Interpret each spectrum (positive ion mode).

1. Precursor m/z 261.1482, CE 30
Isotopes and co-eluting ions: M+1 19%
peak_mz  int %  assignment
57.0700  15.5  C4H9+
65.0385  2.0
71.0854  14.8  C5H11+
121.0281  3.8
149.0231  100.0  C8H5O3+
Identity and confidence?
Composition C16H21O3+; not identified further. RT = 29.0 min

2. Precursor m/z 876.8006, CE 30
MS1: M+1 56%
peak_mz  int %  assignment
92.0099  93.9
103.0456  23.5
113.0191  20.7
145.1909  25.1
577.5203  100.0
603.5317  54.5  C39H71O4+
670.4670  27.2
697.8967  26.9
Best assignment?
triacylglycerol; TG 52:2; C55H102O6; [M+NH4]+. Only the total of carbons and double bonds is known. RT = 29.0 min

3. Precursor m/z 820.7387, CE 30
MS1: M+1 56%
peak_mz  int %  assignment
57.0699  19.9  C4H9+
67.0542  13.0  C5H7+
69.0698  25.6  C5H9+
81.0696  29.8  C6H9+
83.0853  20.3  C6H11+
92.0099  38.2
95.0853  25.4  C7H11+
97.1011  16.4  C7H13+
109.1014  14.8  C8H13+
121.1010  13.5  C9H13+
135.1162  15.0  C10H15+
313.2737  11.5  C19H37O3+
547.4727  41.8  C35H63O4+
549.4840  100.0
What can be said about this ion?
[M+NH4]+ of TG 48:2, C51H94O6 (rule-based lipid annotation). RT = 29.0 min

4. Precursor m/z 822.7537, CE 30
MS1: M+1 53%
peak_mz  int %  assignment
57.0701  19.4  C4H9+
71.0855  14.2  C5H11+
81.0697  18.0  C6H9+
83.0852  10.6  C6H11+
95.0853  23.6  C7H11+
97.1007  10.3  C7H13+
109.1006  12.3  C8H13+
135.1161  7.6  C10H15+
510.3094  7.4
549.4830  100.0
550.4805  7.5  C34H64NO4+
551.5020  34.7  C35H67O4+
555.1139  7.9
723.7343  7.9
Annotation?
[M+NH4]+ of TG 48:1, C51H96O6 (rule-based lipid annotation). Only the total of carbons and double bonds is known. RT = 29.1 min

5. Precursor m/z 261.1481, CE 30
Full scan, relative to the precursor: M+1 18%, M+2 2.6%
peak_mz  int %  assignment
57.0700  16.1  C4H9+
71.0853  14.2  C5H11+
121.0280  3.2
149.0231  100.0  C8H5O3+
Best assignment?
Composition C16H21O3+; not identified further. RT = 29.1 min

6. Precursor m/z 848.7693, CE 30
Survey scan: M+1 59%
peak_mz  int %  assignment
69.0696  9.7  C5H9+
81.0696  21.3  C6H9+
83.0855  14.3  C6H11+
92.0107  18.6
95.0854  17.8  C7H11+
97.1010  10.6  C7H13+
109.1011  15.6  C8H13+
121.1012  11.0  C9H13+
135.1167  11.8  C10H15+
237.2209  9.3  C16H29O+
265.2520  12.2  C18H33O+
549.4839  89.4
575.5007  95.7  C37H67O4+
577.5200  100.0  C37H69O4+
What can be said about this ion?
triacylglycerol; TG 50:2; C53H98O6; [M+NH4]+. Sum composition; the individual chains are not resolved. RT = 29.1 min

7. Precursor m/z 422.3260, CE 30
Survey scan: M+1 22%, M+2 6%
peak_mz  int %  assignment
57.0699  9.9  C4H9+
71.0853  15.5  C5H11+
92.0086  15.4
92.0132  6.1
102.0098  4.8
149.0230  100.0  C8H5O3+
167.0338  14.7  C8H7O4+
179.8365  4.9
333.1862  5.0
354.3278  5.9
354.8330  5.2
407.2505  4.8
Annotation?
Ion C25H44NO4+, likely [M+NH4]+ of C25H40O4; structure open. RT = 29.1 min

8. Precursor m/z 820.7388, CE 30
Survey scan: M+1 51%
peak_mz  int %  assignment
57.0699  19.0  C4H9+
67.0542  15.3  C5H7+
69.0698  27.9  C5H9+
71.0853  15.8  C5H11+
81.0695  31.9  C6H9+
83.0853  24.8  C6H11+
95.0853  27.7  C7H11+
97.1010  19.2  C7H13+
109.1010  16.9  C8H13+
121.1012  18.5  C9H13+
135.1161  15.8  C10H15+
237.2206  15.8  C16H29O+
547.4722  52.3  C35H63O4+
549.4848  100.0  C35H65O4+
Annotation?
Level 3: TG 48:2 | C51H94O6 | [M+NH4]+. Only the total of carbons and double bonds is known. RT = 29.1 min

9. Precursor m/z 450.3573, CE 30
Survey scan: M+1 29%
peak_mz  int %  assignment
60.0808  100.0  C3H10N+
149.0232  7.7  C8H5O3+
What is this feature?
Composition C27H48NO4+; not identified further. RT = 29.2 min

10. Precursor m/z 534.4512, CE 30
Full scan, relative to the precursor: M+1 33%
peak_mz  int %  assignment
69.0745  4.9
74.0962  7.7  C4H12N+
88.1118  100.0  C5H14N+
102.1277  8.2  C6H16N+
272.0328  6.0
309.2145  5.2
Annotation?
The ion is best explained as C33H60NO4+. RT = 29.2 min

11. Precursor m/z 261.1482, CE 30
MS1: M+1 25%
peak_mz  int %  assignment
57.0700  18.3  C4H9+
71.0854  16.3  C5H11+
121.0279  3.5
149.0231  100.0  C8H5O3+
Identity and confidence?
Composition C16H21O3+; not identified further. RT = 29.2 min

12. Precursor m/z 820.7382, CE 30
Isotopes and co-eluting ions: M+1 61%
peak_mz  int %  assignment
69.0699  6.5  C5H9+
81.0696  7.3  C6H9+
83.0854  6.8  C6H11+
95.0853  10.4  C7H11+
97.1011  6.3  C7H13+
109.1009  6.3  C8H13+
121.1009  6.1  C9H13+
123.1166  5.1  C9H15+
135.1165  7.3  C10H15+
237.2209  11.7  C16H29O+
521.4590  6.5
547.4719  49.1  C35H63O4+
549.4836  100.0
575.4986  5.6
Identity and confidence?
Lipid: TG 48:2 (C51H94O6, [M+NH4]+). RT = 29.2 min

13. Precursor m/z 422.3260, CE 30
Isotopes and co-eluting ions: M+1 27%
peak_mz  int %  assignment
57.0699  15.7  C4H9+
63.9230  5.4
71.0853  11.4  C5H11+
88.8921  5.5
102.1276  8.5
106.0003  5.4
115.0958  5.4
146.8652  6.5
149.0229  100.0  C8H5O3+
167.0336  17.7  C8H7O4+
170.0643  5.2
Which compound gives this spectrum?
Ion C25H44NO4+, likely [M+NH4]+ of C25H40O4; structure open. RT = 29.3 min

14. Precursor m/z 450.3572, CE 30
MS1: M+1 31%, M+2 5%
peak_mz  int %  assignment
60.0808  100.0  C3H10N+
149.0229  7.9  C8H5O3+
Annotation?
Composition C27H48NO4+; not identified further. RT = 29.3 min

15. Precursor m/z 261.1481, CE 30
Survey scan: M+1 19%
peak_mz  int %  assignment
57.0699  16.1  C4H9+
71.0854  15.9  C5H11+
121.0279  3.0
149.0231  100.0  C8H5O3+
Best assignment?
Composition C16H21O3+; not identified further. Class: Benzene and substituted derivatives. RT = 29.3 min

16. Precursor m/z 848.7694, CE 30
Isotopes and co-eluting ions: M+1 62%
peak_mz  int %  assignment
81.0697  29.1  C6H9+
92.0109  100.0
95.0856  32.3  C7H11+
97.1018  23.4  C7H13+
174.1783  25.8
224.0360  24.5
227.0601  23.7
309.8551  26.3
549.4889  49.4
550.0626  25.8
575.5036  50.4  C37H67O4+
577.5192  35.7  C37H69O4+
677.9038  34.5
797.4928  29.0
Which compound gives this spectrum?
Level 3: TG 50:2 | C53H98O6 | [M+NH4]+. RT = 29.3 min

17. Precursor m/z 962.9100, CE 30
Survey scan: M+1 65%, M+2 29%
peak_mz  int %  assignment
71.0853  33.7  C5H11+
81.0696  22.0  C6H9+
83.0850  37.2  C6H11+
92.0112  39.7
92.9908  18.2
95.0853  38.8  C7H11+
97.1011  38.2  C7H13+
270.9440  18.5
551.5012  45.6  C35H67O4+
572.3240  19.4
579.5302  38.5
612.8700  19.7
661.5993  21.9  C42H79NO4+•
689.6443  100.0  C45H85O4+
Annotation?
Composition C61H120NO6+; not identified further. RT = 29.3 min

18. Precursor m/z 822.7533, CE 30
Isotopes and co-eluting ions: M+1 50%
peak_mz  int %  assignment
57.0699  22.8  C4H9+
69.0696  20.2  C5H9+
71.0856  16.5  C5H11+
81.0697  32.4  C6H9+
92.0100  15.8
95.0850  17.9  C7H11+
109.1010  26.8  C8H13+
121.1005  13.0  C9H13+
123.1167  14.3  C9H15+
135.1160  10.8  C10H15+
218.1762  11.5
549.4843  100.0  C35H65O4+
551.5016  45.0  C35H67O4+
595.8783  14.2
What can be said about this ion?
triacylglycerol; TG 48:1; C51H96O6; [M+NH4]+. RT = 29.4 min

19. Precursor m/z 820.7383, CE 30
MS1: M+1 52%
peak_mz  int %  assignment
57.0699  24.6  C4H9+
66.9795  27.8
92.0087  44.1
95.0853  42.4  C7H11+
111.0141  30.3
135.1162  31.0  C10H15+
154.0744  34.6
547.4719  39.2  C35H63O4+
549.4827  100.0
Identity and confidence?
Lipid: TG 48:2 (C51H94O6, [M+NH4]+). Only the total of carbons and double bonds is known. RT = 29.4 min

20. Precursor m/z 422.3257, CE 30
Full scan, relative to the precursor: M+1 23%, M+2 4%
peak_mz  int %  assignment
57.0700  13.1  C4H9+
68.0297  4.7
71.0853  16.8  C5H11+
102.1274  8.5
149.0230  100.0  C8H5O3+
167.0335  13.4  C8H7O4+
271.7518  7.7
297.6771  5.7
311.3613  6.4
340.2366  5.5
What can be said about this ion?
Ion C25H44NO4+, likely [M+NH4]+ of C25H40O4; structure open. RT = 29.4 min

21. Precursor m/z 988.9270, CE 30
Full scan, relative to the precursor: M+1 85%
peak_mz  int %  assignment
71.0851  18.6  C5H11+
81.0693  20.6  C6H9+
92.0091  72.5
95.0853  25.0  C7H11+
109.1006  31.5  C8H13+
121.1012  21.7  C9H13+
216.2752  18.3
438.2897  21.2
530.7754  18.4
603.5317  40.7  C39H71O4+
689.6382  100.0
Identity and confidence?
Level 3: TG 60:2 | C63H118O6 | [M+NH4]+. Only the total of carbons and double bonds is known. RT = 29.4 min

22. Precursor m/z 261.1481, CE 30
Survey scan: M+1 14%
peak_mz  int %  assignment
57.0700  17.5  C4H9+
71.0853  17.0  C5H11+
92.0099  2.3
121.0279  4.1  C7H5O2+
149.0231  100.0  C8H5O3+
Identity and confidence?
Composition C16H21O3+; not identified further. Class: Benzene and substituted derivatives. RT = 29.4 min

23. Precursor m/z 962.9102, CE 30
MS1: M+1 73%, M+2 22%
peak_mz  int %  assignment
71.0853  100.0  C5H11+
81.0697  64.7  C6H9+
85.1007  68.8  C6H13+
88.9167  39.5
95.0854  81.8  C7H11+
97.1011  75.0  C7H13+
109.1011  80.8  C8H13+
123.1165  41.5  C9H15+
217.7979  43.2
577.5126  69.5
661.6082  50.8
663.6223  97.7
689.6378  98.9
810.1905  49.6
What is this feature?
Tentative composition C61H120NO6+. RT = 29.5 min

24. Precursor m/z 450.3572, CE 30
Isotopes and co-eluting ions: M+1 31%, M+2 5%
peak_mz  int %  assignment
60.0808  100.0  C3H10N+
149.0232  8.3  C8H5O3+
167.0329  2.2
Best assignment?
Composition C27H48NO4+; not identified further. RT = 29.5 min

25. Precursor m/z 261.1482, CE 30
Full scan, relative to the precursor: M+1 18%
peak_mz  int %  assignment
57.0699  15.8  C4H9+
71.0854  14.1  C5H11+
121.0283  3.0
149.0230  100.0  C8H5O3+
Identity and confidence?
Composition C16H21O3+; not identified further. RT = 29.5 min

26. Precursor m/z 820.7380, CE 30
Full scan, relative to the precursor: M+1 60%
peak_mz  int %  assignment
81.0695  39.6  C6H9+
83.0850  30.8  C6H11+
95.0850  36.3  C7H11+
368.7291  30.5
527.0961  35.9
547.4698  35.5  C35H63O4+
549.4829  100.0
What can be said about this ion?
[M+NH4]+ of TG 48:2, C51H94O6 (rule-based lipid annotation). RT = 29.6 min

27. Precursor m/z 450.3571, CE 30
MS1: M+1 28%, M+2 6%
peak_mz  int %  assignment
60.0808  100.0  C3H10N+
92.0100  2.8
149.0229  10.6  C8H5O3+
167.0336  2.4
What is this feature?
Composition C27H48NO4+; not identified further. RT = 29.6 min

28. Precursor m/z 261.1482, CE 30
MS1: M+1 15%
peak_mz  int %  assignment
57.0700  14.7  C4H9+
71.0854  14.3  C5H11+
121.0278  2.8
149.0231  100.0  C8H5O3+
What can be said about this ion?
Composition C16H21O3+; not identified further. RT = 29.6 min

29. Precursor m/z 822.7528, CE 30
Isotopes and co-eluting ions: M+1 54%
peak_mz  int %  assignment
57.0700  19.8  C4H9+
69.0697  17.4  C5H9+
71.0854  30.6  C5H11+
81.0697  29.2  C6H9+
83.0856  20.5  C6H11+
85.1011  21.6  C6H13+
92.0099  53.0
95.0854  29.6  C7H11+
97.1012  22.3  C7H13+
109.1011  22.6  C8H13+
121.1012  13.0  C9H13+
453.4101  12.3
549.4846  100.0  C35H65O4+
551.5012  31.5  C35H67O4+
Annotation?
triacylglycerol; TG 48:1; C51H96O6; [M+NH4]+. Sum composition; the individual chains are not resolved. RT = 29.7 min

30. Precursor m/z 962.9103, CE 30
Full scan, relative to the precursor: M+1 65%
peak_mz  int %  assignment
67.0540  43.7  C5H7+
71.0856  50.1  C5H11+
81.0697  41.2  C6H9+
95.0853  85.1  C7H11+
97.1007  44.7  C7H13+
285.7772  44.5
549.4857  74.0  C35H65O4+
577.5106  51.7
663.6217  42.9
689.6359  68.7
691.6561  100.0  C45H87O4+
695.8386  48.2
696.9530  45.1
711.4401  41.0
Best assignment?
Tentative composition C61H120NO6+. RT = 29.7 min

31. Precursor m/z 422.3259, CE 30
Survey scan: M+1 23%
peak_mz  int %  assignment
57.0697  11.7  C4H9+
58.0812  4.0
68.0609  5.7
71.0853  15.8  C5H11+
88.1122  4.8
92.0095  8.4
111.0091  4.4
143.8487  5.0
149.0229  100.0  C8H5O3+
167.0335  10.3  C8H7O4+
173.0803  4.6  C8H13O4+
178.8445  4.5
199.7605  4.8
394.4437  5.0
What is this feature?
Ion C25H44NO4+, likely [M+NH4]+ of C25H40O4; structure open. Class: Benzene and substituted derivatives. RT = 29.7 min

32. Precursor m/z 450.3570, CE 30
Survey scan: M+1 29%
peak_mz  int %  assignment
60.0808  100.0  C3H10N+
149.0232  8.3  C8H5O3+
Annotation?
Composition C27H48NO4+; not identified further. RT = 29.7 min

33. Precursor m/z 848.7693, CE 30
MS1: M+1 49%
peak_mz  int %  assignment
67.0541  62.0  C5H7+
81.0700  48.9  C6H9+
92.0075  93.8
95.0854  77.2  C7H11+
138.1830  48.7
142.0818  41.2
142.1048  48.4
400.2688  54.2  C21H38NO6+
549.4869  66.0  C35H65O4+
555.5735  56.9  C39H73N+•
575.5027  100.0  C37H67O4+
577.5144  96.1
581.4156  56.3
Best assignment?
Composition C53H102NO6+; not identified further. Class: Glycerolipids. RT = 29.7 min

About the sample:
Sample origin: Mus musculus
Acquired on: Thermo Q Exactive Orbitrap
Genotype: Bckdha knockout
Time: 96 h
Material: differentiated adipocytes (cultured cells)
Cobalamin: 500 nM
Dose: 100 uM
Strain: 3T3-L1
Treatment: iso-FA 16:0[D7] tracer
Study: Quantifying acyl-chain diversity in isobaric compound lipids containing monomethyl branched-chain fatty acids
